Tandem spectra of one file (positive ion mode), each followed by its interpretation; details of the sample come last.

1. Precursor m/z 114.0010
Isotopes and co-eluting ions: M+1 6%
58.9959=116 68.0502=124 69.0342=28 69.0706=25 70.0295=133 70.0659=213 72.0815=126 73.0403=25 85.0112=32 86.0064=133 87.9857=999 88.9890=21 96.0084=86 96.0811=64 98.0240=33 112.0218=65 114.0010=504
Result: The ion is C4H4NOS+. Possibly formed in the source. Retention time: 521 s. Collision energy 30.

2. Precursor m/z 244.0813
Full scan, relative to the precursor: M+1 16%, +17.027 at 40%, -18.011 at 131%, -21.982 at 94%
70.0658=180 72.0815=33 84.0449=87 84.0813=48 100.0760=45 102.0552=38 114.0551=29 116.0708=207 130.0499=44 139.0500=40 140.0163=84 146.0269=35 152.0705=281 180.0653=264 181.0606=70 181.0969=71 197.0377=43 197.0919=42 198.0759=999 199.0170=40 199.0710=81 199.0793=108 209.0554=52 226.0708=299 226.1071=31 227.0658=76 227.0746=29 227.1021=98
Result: Ion C10H14NO6+, likely [M+H]+ of C10H13NO6; structure open. Class: Carboxylic acids and derivatives. Retention time: 522 s. Collision energy 30.

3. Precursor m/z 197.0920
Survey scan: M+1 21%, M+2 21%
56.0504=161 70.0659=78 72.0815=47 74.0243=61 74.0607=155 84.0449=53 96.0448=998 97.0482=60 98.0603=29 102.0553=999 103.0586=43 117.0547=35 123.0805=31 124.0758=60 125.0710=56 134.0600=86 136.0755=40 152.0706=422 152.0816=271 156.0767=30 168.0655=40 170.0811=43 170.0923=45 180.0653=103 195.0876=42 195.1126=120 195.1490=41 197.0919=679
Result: The ion is C9H13N2O3+. Retention time: 523 s. Collision energy 30.

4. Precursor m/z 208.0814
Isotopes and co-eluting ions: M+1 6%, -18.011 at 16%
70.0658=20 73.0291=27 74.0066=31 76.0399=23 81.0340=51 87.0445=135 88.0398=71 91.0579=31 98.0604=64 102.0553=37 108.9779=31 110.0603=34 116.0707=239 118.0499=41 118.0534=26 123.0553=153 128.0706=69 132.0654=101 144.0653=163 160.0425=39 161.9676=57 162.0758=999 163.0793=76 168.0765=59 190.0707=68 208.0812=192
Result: The ion is C7H14NO6+. Class: Carboxylic acids and derivatives. Retention time: 525 s. Collision energy 30.

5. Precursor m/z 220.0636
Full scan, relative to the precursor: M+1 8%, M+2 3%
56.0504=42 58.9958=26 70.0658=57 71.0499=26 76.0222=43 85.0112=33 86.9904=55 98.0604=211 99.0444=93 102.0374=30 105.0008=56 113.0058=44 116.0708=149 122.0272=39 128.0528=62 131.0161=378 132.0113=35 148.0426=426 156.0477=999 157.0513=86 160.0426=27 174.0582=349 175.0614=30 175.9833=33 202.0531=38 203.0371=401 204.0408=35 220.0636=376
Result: Ion C8H14NO4S+, likely [M+H]+ of C8H13NO4S; structure open. Class: Carboxylic acids and derivatives. Retention time: 526 s. Collision energy 30.

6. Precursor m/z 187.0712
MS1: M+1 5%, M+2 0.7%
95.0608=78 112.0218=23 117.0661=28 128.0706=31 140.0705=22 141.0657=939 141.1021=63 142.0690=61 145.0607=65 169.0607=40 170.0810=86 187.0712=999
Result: The ion is C7H11N2O4+. Class: Carboxylic acids and derivatives. Retention time: 526 s. Collision energy 30.

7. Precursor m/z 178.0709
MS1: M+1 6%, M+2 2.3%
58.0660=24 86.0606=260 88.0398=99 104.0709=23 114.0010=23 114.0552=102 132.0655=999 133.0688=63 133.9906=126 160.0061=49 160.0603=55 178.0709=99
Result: Ion C6H12NO5+, likely [M+H]+ of C6H11NO5; structure open. Class: Carboxylic acids and derivatives. Retention time: 527 s. Collision energy 30.
Possible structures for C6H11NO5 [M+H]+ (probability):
- 2-(carboxymethylamino)-3-hydroxybutanoic acid, CC(O)C(NCC(=O)O)C(=O)O 0.13
- none of these 0.87

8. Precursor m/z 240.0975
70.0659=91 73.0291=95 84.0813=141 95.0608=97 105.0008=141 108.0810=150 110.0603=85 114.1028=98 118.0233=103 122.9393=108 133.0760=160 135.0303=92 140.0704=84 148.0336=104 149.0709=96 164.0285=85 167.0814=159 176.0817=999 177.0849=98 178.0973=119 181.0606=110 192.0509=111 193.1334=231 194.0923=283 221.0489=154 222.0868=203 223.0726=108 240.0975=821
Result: The ion is C10H14N3O4+. Class: Carboxylic acids and derivatives. Retention time: 527 s. Collision energy 30.

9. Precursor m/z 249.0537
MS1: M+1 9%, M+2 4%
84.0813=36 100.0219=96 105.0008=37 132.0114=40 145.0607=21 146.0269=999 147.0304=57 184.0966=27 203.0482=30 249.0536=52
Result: Ion C8H13N2O5S+, likely [M+H]+ of C8H12N2O5S; structure open. Class: Carboxylic acids and derivatives. Retention time: 528 s. Collision energy 30.
Possible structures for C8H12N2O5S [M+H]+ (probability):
- CC1(C(=O)NCC(=O)O)NC(C(=O)O)CS1 (in silico) 0.16
- O=C(O)CNC(=O)C1CSCC(C(=O)O)N1 (in silico) 0.03
- none of these 0.81

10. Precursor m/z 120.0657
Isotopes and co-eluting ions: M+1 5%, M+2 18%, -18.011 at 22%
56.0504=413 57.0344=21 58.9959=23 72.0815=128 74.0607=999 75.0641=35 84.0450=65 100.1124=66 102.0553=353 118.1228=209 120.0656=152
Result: Best ion formula, uncertain: C4H10NO3+. Another ion of the same compound would help confirm this. Retention time: 528 s. Collision energy 30.

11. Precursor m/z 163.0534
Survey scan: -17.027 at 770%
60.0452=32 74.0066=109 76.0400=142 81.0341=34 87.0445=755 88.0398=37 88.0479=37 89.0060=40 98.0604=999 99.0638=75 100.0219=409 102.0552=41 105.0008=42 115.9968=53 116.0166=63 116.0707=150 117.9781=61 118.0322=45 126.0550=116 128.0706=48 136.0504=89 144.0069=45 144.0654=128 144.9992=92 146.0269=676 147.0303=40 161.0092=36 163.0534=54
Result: The ion is C5H11N2O2S+. Class: Carboxylic acids and derivatives. Retention time: 530 s. Collision energy 30.
Possible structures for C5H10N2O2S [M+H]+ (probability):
- 2-amino-3-(2-iminoethylsulfanyl)propanoic acid, N=CCSCC(N)C(=O)O 0.10
- none of these 0.90

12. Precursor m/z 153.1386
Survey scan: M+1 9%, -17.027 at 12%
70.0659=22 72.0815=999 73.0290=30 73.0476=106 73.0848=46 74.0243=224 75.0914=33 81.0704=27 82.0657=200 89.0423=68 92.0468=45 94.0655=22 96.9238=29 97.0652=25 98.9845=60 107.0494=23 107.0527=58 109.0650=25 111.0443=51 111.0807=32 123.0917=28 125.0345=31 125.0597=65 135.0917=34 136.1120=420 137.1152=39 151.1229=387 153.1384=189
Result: The ion is C9H17N2+. Retention time: 530 s. Collision energy 30.

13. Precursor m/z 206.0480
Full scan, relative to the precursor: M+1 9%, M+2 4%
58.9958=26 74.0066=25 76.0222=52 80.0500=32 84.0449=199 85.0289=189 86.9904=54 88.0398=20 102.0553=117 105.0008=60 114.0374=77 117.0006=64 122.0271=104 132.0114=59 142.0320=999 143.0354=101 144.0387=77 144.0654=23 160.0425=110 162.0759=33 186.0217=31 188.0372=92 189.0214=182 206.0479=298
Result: Ion C7H12NO4S+, likely [M+H]+ of C7H11NO4S; structure open. Retention time: 530 s. Collision energy 30.
Possible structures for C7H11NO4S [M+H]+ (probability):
- O=C(O)CCC1NC(C(=O)O)CS1 (in silico) 0.08
- O=C(O)CC1CNC(C(=O)O)CS1 (in silico) 0.04
- NC(CSC1COC(=O)C1)C(=O)O (in silico) 0.03
- none of these 0.85

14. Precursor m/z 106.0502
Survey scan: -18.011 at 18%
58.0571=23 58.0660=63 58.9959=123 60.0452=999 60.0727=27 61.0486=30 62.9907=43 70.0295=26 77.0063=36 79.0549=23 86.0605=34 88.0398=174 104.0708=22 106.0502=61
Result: The ion is C3H8NO3+. Class: Carboxylic acids and derivatives. Possibly formed in the source. Retention time: 531 s. Collision energy 30.

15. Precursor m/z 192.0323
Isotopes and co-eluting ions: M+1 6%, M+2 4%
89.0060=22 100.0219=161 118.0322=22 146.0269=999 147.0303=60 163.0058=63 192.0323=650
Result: The ion is C6H10NO4S+. Class: Carboxylic acids and derivatives. Retention time: 532 s. Collision energy 30.

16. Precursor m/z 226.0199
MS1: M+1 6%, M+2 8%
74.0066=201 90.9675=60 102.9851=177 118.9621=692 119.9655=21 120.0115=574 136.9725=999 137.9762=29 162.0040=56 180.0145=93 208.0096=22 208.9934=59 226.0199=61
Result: The ion is C6H12NO4S2+. Class: Carboxylic acids and derivatives. Retention time: 532 s. Collision energy 30.

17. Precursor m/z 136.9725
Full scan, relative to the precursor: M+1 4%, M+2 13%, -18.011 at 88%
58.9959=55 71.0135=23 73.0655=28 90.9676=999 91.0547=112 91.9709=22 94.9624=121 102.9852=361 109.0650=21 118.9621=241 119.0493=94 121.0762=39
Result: The ion is C3H5O2S2+. Possibly formed in the source. Retention time: 532 s. Collision energy 30.

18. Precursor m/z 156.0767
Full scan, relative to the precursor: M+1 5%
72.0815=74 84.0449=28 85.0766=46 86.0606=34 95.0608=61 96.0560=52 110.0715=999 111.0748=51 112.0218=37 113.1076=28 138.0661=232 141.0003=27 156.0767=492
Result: The ion is C6H10N3O2+. Class: Carboxylic acids and derivatives. Retention time: 533 s. Collision energy 30.

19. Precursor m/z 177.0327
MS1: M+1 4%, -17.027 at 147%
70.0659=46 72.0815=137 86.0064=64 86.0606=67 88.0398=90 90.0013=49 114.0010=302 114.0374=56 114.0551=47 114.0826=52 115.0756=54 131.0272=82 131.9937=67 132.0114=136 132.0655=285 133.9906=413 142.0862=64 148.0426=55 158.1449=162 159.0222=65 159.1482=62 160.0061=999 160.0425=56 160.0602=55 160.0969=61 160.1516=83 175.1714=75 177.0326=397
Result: The ion is C5H9N2O3S+. Retention time: 540 s. Collision energy 30.

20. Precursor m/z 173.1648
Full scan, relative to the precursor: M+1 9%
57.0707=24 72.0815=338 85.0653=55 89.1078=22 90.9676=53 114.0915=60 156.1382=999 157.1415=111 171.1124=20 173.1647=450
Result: Ion C9H21N2O+, likely [M+H]+ of C9H20N2O; structure open. Class: Carboximidic acids and derivatives. Retention time: 542 s. Collision energy 30.

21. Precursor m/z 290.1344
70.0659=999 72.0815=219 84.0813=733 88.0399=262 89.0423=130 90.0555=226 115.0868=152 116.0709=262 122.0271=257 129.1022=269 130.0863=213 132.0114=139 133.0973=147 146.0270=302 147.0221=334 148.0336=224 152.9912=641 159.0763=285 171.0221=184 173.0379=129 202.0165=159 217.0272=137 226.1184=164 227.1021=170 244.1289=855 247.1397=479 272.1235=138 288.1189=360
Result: Ion C11H20N3O6+, likely [M+H]+ of C11H19N3O6; structure open. Retention time: 543 s. Collision energy 30.

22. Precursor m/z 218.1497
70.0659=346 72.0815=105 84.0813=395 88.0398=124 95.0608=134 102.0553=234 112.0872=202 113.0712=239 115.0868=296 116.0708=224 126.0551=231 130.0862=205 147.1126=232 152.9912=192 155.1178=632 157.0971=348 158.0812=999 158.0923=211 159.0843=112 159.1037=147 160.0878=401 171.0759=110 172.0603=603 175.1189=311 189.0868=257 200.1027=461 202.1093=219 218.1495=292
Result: The ion is C9H20N3O3+. Retention time: 548 s. Collision energy 30.

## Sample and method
Source: Mus musculus gut microbiota
MS platform: Thermo Q Exactive Orbitrap
This injection: method: HILIC positive mode; treatment: 13C-cellulose; material: culture medium of fecal microbiota; time: 24 h; dose: 4 g/L; matrix: Media
Study: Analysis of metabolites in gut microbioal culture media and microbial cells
